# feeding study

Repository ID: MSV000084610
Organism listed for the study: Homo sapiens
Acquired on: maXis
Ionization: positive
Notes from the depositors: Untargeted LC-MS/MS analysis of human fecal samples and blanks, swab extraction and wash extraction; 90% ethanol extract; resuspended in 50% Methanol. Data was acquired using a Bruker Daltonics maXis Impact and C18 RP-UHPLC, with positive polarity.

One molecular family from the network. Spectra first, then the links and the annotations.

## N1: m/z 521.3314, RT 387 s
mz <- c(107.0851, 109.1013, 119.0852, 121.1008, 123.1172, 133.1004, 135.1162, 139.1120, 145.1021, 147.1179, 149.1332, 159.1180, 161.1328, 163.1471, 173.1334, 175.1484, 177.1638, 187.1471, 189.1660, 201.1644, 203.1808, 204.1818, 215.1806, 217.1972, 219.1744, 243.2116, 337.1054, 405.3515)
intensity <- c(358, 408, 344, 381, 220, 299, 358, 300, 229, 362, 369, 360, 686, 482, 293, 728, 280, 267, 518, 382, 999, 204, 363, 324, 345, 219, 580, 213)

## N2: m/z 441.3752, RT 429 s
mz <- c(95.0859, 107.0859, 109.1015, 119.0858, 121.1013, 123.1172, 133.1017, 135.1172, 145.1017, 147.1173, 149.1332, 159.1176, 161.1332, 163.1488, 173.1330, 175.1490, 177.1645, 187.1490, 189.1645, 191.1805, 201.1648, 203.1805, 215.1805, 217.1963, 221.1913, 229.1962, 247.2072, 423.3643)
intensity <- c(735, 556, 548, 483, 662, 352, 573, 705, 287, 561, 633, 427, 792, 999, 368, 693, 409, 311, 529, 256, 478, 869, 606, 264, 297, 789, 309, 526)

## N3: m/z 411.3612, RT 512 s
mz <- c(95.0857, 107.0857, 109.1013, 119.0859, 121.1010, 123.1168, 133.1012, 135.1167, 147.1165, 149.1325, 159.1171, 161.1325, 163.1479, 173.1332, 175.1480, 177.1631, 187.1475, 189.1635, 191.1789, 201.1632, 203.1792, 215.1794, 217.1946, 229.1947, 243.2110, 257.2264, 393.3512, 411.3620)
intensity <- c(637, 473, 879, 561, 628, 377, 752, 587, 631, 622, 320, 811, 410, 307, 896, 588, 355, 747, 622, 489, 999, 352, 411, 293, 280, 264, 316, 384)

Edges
N3 to N2: +30.0139, +CH2O
N2 to N1: +79.9563, +O3S

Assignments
N2: Neutral formula C30H48O2 ([M+H]+); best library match Soyaspongenol C, SMILES CC1(C)C=CC2(C)CCC3(C)C(=CCC4C5(C)CCC(O)C(C)(CO)C5CCC43C)C2C1.
N3: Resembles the [M+H]+ spectrum of Soyaspongenol C (CC1(C)C=CC2(C)CCC3(C)C(=CCC4C5(C)CCC(O)C(C)(CO)C5CCC43C)C2C1, m/z 441.3727); the precursor differs by -CH2O. Likely C29H46O, observed as [M+H]+. The formula is firmer than the structure.
N1: Level 3: related to the [M+H]+ ion of Soyaspongenol C, CC1(C)C=CC2(C)CCC3(C)C(=CCC4C5(C)CCC(O)C(C)(CO)C5CCC43C)C2C1, with +O3S (+79.9568 Da). So [M+H]+ of C30H48O5S. Treat the relationship as a lead only.
